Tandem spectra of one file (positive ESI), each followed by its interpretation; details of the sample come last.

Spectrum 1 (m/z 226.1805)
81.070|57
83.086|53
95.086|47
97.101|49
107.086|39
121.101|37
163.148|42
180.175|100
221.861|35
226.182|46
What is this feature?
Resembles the [M+H-H2O]+ spectrum of FA 13:1;O2 (m/z 227.1642); the precursor differs by +HN -O. Ion formula C13H24NO2+. Reads as O replaced by NH (such as acid to amide). The scaffold is a hypothesis. RT = 0.3 min.
Peak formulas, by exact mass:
226.182 = C13H24NO2+ precursor
180.175 = C12H22N+ (CH2O2 lost)
121.101 = C9H13+
107.086 = C8H11+
97.101 = C7H13+
95.086 = C7H11+
83.086 = C6H11+
81.070 = C6H9+

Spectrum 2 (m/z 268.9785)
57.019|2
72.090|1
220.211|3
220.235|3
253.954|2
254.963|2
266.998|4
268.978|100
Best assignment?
Unknown. RT = 0.7 min

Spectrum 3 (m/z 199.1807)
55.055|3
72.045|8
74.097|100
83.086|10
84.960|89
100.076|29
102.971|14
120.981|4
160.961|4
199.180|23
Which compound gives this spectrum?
Ion C11H23N2O+, likely [M+H]+ of C11H22N2O; structure open. Likely class: Organic carbonic acids and derivatives. Confidence 0.95. RT = 0.8 min.
Structure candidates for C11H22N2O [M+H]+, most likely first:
0.34 3-cyclohexyl-1,1-diethylurea, CCN(CC)C(=O)NC1CCCCC1
0.66 not listed
Peak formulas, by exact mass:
199.180 = C11H23N2O+ precursor
100.076 = C5H10NO+ (C6H13N lost)
83.086 = C6H11+
74.097 = C4H12N+
72.045 = C3H6NO+

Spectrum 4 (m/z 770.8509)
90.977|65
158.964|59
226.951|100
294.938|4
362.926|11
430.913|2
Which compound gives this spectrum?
No annotation. RT = 0.9 min

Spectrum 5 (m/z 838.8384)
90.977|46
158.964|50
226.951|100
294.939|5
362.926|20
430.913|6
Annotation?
Unknown. RT = 0.9 min

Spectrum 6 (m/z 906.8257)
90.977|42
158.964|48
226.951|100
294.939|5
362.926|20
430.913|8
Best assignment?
Not annotated. RT = 0.9 min

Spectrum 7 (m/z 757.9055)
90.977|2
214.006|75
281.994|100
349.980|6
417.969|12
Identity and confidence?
Not annotated. RT = 0.9 min

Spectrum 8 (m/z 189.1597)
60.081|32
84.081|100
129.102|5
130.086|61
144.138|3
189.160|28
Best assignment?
The ion is C9H21N2O2+. Confidence 1.00. RT = 0.9 min.
Peak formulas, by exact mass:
189.160 = C9H21N2O2+ precursor
130.086 = C6H12NO2+ (C3H9N lost)
129.102 = C6H13N2O+ (C3H8O lost)
84.081 = C5H10N+
60.081 = C3H10N+

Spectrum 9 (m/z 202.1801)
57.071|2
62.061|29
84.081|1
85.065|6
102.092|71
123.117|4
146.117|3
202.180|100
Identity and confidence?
Neutral formula C11H23NO2 ([M+H]+); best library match 4-Hydroxy-1-(2-hydroxyethyl)-2,2,6,6-tetramethylpiperidine, SMILES C1C(O)CC(C)(C)N(CCO)C1(C)C. RT = 0.9 min.
Peak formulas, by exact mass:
202.180 = C11H24NO2+ precursor
146.117 = C7H16NO2+ (C4H8 lost)
123.117 = C9H15+ (C2H9NO2 lost)
102.092 = C5H12NO+
85.065 = C5H9O+
84.081 = C5H10N+ tetrahydropyridinium (piperidine type)
62.061 = C2H8NO+

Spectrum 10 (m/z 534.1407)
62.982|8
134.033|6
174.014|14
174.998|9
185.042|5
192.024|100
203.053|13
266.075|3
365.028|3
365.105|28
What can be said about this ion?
Formula only (level 4): C24H22F3N5O4S, [M+H]+. RT = 0.9 min.
Peak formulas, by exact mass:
174.014 = C5H5FN3OS+

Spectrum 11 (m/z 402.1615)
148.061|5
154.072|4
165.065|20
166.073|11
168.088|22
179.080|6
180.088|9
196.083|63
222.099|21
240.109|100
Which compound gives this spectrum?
Ion C15H24N5O8+, likely [M+H]+ of C15H23N5O8; structure open. Confidence 0.97. RT = 1.0 min.
Structure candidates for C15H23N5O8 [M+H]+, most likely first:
0.17 CC(OC1OC(CO)C(O)C(O)C1O)C(O)C1=Nc2c(nc(N)[nH]c2=O)NC1 (in silico)
0.83 not listed
Peak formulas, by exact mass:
222.099 = C9H12N5O2+
166.073 = C6H8N5O+
148.061 = C5H10NO4+

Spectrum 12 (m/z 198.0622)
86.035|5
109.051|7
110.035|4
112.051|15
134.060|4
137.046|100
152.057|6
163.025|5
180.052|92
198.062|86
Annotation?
Ion C6H8N5O3+, likely [M+H]+ of C6H7N5O3; structure open. Confidence 0.97. RT = 1.0 min.
Structure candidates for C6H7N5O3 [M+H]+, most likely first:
0.33 CN1C(=O)NC2=NNC=NC2(O)C1=O
0.04 2-amino-4-hydroxy-9-methyl-1H-purine-6,8-dione, CN1C(=O)N=C2C(=O)NC(N)=NC21O
0.63 not listed
Peak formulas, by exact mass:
198.062 = C6H8N5O3+ precursor
180.052 = C6H6N5O2+ (H2O lost)
152.057 = C5H6N5O+ (CH2O2 lost)
137.046 = C5H5N4O+ (CH3NO2 lost)
112.051 = C4H6N3O+ (C2H2N2O2 lost)
110.035 = C4H4N3O+ (C2H4N2O2 lost)
109.051 = C4H5N4+ (C2H3NO3 lost)

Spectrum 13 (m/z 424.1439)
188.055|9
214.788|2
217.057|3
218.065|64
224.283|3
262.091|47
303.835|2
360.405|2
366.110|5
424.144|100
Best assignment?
Ion C15H23N5NaO8+, likely [M+Na]+ of C15H23N5O8; structure open. This ion alone may not settle the call. Confidence 0.90. RT = 1.0 min

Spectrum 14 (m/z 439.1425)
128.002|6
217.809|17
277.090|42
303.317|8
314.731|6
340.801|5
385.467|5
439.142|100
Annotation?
Unassigned. RT = 1.1 min

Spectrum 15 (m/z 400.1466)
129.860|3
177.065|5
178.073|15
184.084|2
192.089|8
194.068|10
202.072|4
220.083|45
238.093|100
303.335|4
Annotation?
Ion C15H22N5O8+, likely [M+H]+ of C15H21N5O8; structure open. Confidence 0.99. RT = 1.1 min.
Structure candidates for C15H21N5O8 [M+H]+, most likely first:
0.13 biopterin-a-glucoside, CC(OC1OC(CO)C(O)C(O)C1O)C(O)c1cnc2nc(N)[nH]c(=O)c2n1
0.87 not listed
Peak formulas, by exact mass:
220.083 = C9H10N5O2+
202.072 = C8H12NO5+
194.068 = C7H8N5O2+
192.089 = C8H10N5O+
178.073 = C7H8N5O+

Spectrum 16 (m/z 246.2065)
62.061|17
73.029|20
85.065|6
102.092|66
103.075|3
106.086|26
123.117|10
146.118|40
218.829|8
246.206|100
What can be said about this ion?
Ion C13H28NO3+, likely [M+H]+ of C13H27NO3; structure open. Confidence 0.96. RT = 1.2 min.
Structure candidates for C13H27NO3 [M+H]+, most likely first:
0.18 CC1(C)CC(O)CC(C)(C)N1CCOCCO (in silico)
0.05 CC1(C)CC(OCCO)CC(C)(C)N1CCO
0.03 CC(C)(O)CON1C(C)(C)CC(O)CC1(C)C
0.74 not listed
Peak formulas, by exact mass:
246.206 = C13H28NO3+ precursor
146.118 = C7H16NO2+
123.117 = C9H15+
106.086 = C4H12NO2+
103.075 = C5H11O2+
102.092 = C5H12NO+
85.065 = C5H9O+
73.029 = C3H5O2+
62.061 = C2H8NO+

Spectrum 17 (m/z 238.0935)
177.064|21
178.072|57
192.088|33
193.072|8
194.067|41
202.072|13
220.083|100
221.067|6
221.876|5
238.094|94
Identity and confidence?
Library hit: Biopterin; C9H11N5O3; [M+H]+; CC(O)C(O)c1cnc2[nH]c(N)nc(=O)c2n1. Possibly an in-source product of scan 15. RT = 1.2 min.
Peak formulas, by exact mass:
238.094 = C9H12N5O3+ precursor
221.067 = C9H9N4O3+ (NH3 lost)
220.083 = C9H10N5O2+ (H2O lost)
202.072 = C9H8N5O+ (2 H2O lost)
194.067 = C7H8N5O2+ (C2H4O lost)
192.088 = C8H10N5O+ (CH2O2 lost)
178.072 = C7H8N5O+ (C2H4O2 lost)

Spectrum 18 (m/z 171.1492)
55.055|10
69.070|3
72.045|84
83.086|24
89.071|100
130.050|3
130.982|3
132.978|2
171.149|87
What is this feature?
Ion C9H19N2O+, likely [M+H]+ of C9H18N2O; structure open. Confidence 0.90. RT = 1.2 min.
Structure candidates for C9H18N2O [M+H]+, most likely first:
0.28 3-Cyclohexyl-1,1-dimethylurea, CN(C)C(=O)NC1CCCCC1
0.72 not listed
Peak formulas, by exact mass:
171.149 = C9H19N2O+ precursor
89.071 = C3H9N2O+ (C6H10 lost)
83.086 = C6H11+ (C3H8N2O lost)
72.045 = C3H6NO+ (C6H13N lost)
55.055 = C4H7+

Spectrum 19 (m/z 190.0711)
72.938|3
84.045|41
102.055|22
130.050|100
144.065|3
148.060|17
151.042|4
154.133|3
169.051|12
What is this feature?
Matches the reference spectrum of N-acetyl-dl-glutamic acid. Formula C7H11NO5, ion [M+H]+, structure CC(=O)NC(CCC(=O)O)C(=O)O. RT = 1.2 min.
Peak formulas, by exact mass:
148.060 = C5H10NO4+ (C2H2O lost)
144.065 = C6H10NO3+ (CH2O2 lost)
130.050 = C5H8NO3+ (C2H4O2 lost)
102.055 = C4H8NO2+ (C3H4O3 lost)
84.045 = C4H6NO+

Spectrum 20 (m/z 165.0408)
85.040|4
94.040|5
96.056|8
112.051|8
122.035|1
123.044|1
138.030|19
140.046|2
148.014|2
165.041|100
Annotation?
Lumazine, C6H4N4O2, [M+H]+, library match (level 2). SMILES Oc1nc(O)c2nccnc2n1. RT = 1.2 min.
Peak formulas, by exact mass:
165.041 = C6H5N4O2+ precursor
138.030 = C5H4N3O2+ (HCN lost)
122.035 = C5H4N3O+ (HNCO lost)
94.040 = C4H4N3+ (C2HNO2 lost)

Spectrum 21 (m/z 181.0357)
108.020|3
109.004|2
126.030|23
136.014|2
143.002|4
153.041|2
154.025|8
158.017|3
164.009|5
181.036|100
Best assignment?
Ion C6H5N4O3+, likely [M+H]+ of C6H4N4O3; structure open. Confidence 0.95. RT = 1.2 min.
Structure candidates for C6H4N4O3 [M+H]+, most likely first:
0.10 6,7-dihydroxy-3H-pteridin-4-one, O=c1[nH]cnc2nc(O)c(O)nc12
0.07 Violapterin, Oc1cnc2c(O)nc(O)nc2n1
0.06 2-amino-3H-pyrrolo[3,4-d]pyrimidine-4,5,7-trione, Nc1nc2c(c(=O)[nH]1)C(=O)NC2=O
0.05 O=c1cnc2[nH]c(=O)[nH]c(=O)c2[nH]1
0.03 4-amino-1H-pyrrolo[3,4-d]pyrimidine-2,5,7-trione, Nc1nc(=O)[nH]c2c1C(=O)NC2=O
0.69 not listed
Peak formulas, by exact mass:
181.036 = C6H5N4O3+ precursor
154.025 = C5H4N3O3+ (HCN lost)
153.041 = C5H5N4O2+ (CO lost)
126.030 = C4H4N3O2+ (C2HNO lost)
109.004 = C4HN2O2+ (C2H4N2O lost)
108.020 = C4H2N3O+ (C2H3NO2 lost)

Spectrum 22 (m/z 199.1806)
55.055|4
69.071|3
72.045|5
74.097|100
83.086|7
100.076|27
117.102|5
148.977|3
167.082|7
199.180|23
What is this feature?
Ion C11H23N2O+, likely [M+H]+ of C11H22N2O; structure open. Likely class: Organic carbonic acids and derivatives. Confidence 0.95. RT = 1.2 min.
Structure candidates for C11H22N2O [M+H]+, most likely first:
0.20 3-cyclohexyl-1,1-diethylurea, CCN(CC)C(=O)NC1CCCCC1
0.80 not listed
Peak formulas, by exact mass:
199.180 = C11H23N2O+ precursor
117.102 = C5H13N2O+ (C6H10 lost)
100.076 = C5H10NO+ (C6H13N lost)
83.086 = C6H11+
74.097 = C4H12N+
72.045 = C3H6NO+

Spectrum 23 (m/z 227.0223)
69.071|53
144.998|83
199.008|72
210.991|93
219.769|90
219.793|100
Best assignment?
Not annotated. RT = 1.2 min

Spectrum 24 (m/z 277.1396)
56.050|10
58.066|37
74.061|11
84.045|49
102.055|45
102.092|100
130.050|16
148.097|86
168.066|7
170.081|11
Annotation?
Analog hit: gamma-Glutamylleucine | CC(C)CC(NC(=O)CCC(N)C(=O)O)C(=O)O | [M+H]+ | delta +15.9949 | +O. Ion C11H21N2O6+, neutral C11H20N2O6. Treat the relationship as a lead only. RT = 1.3 min.
Peak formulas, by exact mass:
148.097 = C6H14NO3+
130.050 = C5H8NO3+
102.092 = C5H12NO+
102.055 = C4H8NO2+
84.045 = C4H6NO+
56.050 = C3H6N+

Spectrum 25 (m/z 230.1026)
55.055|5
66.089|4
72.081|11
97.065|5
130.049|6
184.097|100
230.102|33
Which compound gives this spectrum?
Ion C10H16NO5+, likely [M+H]+ of C10H15NO5; structure open. Confidence 0.81. RT = 1.3 min.
Structure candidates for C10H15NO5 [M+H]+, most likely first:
0.16 CC(C)C(C(=O)O)N1C(=O)CCC1C(=O)O (in silico)
0.05 CC(C)C(C(=O)O)N1CC(C(=O)O)CC1=O
0.79 not listed
Peak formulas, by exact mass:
230.102 = C10H16NO5+ precursor
184.097 = C9H14NO3+ (CH2O2 lost)
130.049 = C5H8NO3+
97.065 = C6H9O+
72.081 = C4H10N+
55.055 = C4H7+

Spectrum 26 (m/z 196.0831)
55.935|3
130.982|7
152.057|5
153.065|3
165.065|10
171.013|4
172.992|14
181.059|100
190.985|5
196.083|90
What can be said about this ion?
The ion is C7H10N5O2+. May be an in-source fragment. Confidence 0.94. RT = 1.4 min.
Peak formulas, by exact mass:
196.083 = C7H10N5O2+ precursor
181.059 = C6H7N5O2+•
165.065 = C6H7N5O+•
152.057 = C5H6N5O+ (C2H4O lost)

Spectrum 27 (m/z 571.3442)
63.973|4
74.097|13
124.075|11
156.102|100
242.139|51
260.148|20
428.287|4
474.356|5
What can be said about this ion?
Unknown. RT = 1.4 min

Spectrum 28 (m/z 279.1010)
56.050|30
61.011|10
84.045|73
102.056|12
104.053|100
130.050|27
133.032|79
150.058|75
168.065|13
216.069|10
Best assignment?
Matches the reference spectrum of gamma-Glutamylmethionine. Formula C10H18N2O5S, ion [M+H]+, structure C(CC(NC(=O)CCC(N)C(=O)O)C(=O)O)SC. RT = 1.4 min.
Peak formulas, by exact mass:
216.069 = C9H14NO3S+ (CH5NO2 lost)
168.065 = C8H10NO3+
150.058 = C5H12NO2S+
133.032 = C5H9O2S+
130.050 = C5H8NO3+
104.053 = C4H10NS+
102.056 = C4H8NO2+
84.045 = C4H6NO+
61.011 = C2H5S+
56.050 = C3H6N+

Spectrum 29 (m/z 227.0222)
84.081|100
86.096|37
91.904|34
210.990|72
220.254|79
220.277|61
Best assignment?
Unknown. RT = 1.4 min

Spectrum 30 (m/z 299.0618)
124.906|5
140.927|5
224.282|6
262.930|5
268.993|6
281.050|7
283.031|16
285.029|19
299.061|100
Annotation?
No annotation. RT = 1.5 min

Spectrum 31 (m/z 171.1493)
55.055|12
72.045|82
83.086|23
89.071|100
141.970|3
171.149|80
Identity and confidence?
Ion C9H19N2O+, likely [M+H]+ of C9H18N2O; structure open. Confidence 0.90. RT = 1.5 min.
Structure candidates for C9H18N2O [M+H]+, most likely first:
0.28 3-Cyclohexyl-1,1-dimethylurea, CN(C)C(=O)NC1CCCCC1
0.72 not listed
Peak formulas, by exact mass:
171.149 = C9H19N2O+ precursor
89.071 = C3H9N2O+ (C6H10 lost)
83.086 = C6H11+ (C3H8N2O lost)
72.045 = C3H6NO+ (C6H13N lost)
55.055 = C4H7+

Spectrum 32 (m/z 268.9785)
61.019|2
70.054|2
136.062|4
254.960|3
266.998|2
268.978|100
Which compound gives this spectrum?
Unknown. RT = 1.6 min

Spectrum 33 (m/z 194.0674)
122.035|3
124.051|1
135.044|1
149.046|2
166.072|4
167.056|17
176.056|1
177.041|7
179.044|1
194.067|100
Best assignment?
Ion C7H8N5O2+, likely [M+H]+ of C7H7N5O2; structure open. Confidence 1.00. RT = 1.7 min.
Structure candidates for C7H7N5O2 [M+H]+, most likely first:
0.43 6-(hydroxymethyl)-2-imino-1H-pteridin-4-ol, N=c1nc(O)c2nc(CO)cnc2[nH]1
0.08 2-amino-3-methyl-5H-pteridine-4,6-dione, Cn1c(N)nc2ncc(=O)[nH]c2c1=O
0.05 2-amino-7-methyl-3,5-dihydropteridine-4,6-dione, Cc1nc2[nH]c(=N)nc(O)c2[nH]c1=O
0.03 2-amino-3-methyl-8H-pteridine-4,7-dione, Cn1c(N)nc2[nH]c(=O)cnc2c1=O
0.41 not listed
Peak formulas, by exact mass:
194.067 = C7H8N5O2+ precursor
177.041 = C7H5N4O2+ (NH3 lost)
167.056 = C6H7N4O2+ (HCN lost)
166.072 = C6H8N5O+ (CO lost)
149.046 = C6H5N4O+ (CH3NO lost)
122.035 = C5H4N3O+ (C2H4N2O lost)

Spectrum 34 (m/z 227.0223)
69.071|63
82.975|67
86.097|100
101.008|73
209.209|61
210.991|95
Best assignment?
No confident match or formula. RT = 1.7 min

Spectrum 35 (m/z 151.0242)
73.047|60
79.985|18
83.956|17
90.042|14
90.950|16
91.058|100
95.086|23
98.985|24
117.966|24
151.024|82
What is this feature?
Not annotated. RT = 1.7 min

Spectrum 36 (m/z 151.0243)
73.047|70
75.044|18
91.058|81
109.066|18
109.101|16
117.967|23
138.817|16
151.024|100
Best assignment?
Not annotated. RT = 1.8 min

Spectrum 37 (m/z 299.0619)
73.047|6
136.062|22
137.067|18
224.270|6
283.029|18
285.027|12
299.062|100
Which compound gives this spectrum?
Not annotated. RT = 2.1 min

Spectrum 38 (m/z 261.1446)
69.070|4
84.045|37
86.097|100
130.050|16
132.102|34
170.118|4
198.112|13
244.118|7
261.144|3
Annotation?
C11H20N2O5, seen as [M+H]+. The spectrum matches gamma-Glutamylleucine, CC(C)CC(NC(=O)CCC(N)C(=O)O)C(=O)O (MSI level 2). Isomers are not excluded. RT = 2.1 min.
Peak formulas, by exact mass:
261.144 = C11H21N2O5+ precursor
244.118 = C11H18NO5+ (NH3 lost)
198.112 = C10H16NO3+ (CH5NO2 lost)
170.118 = C9H16NO2+ (C2H5NO3 lost)
132.102 = C6H14NO2+
130.050 = C5H8NO3+
86.097 = C5H12N+
84.045 = C4H6NO+

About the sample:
Organism or sample type: Synechococcus elongatus PCC 6301
Mass spectrometer: Q Exactive HF
Study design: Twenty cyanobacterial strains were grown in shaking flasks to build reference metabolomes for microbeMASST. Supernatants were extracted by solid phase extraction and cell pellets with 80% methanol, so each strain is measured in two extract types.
Material: cell pellet
Extract: 80% methanol
Setting: shaking flask culture
Title: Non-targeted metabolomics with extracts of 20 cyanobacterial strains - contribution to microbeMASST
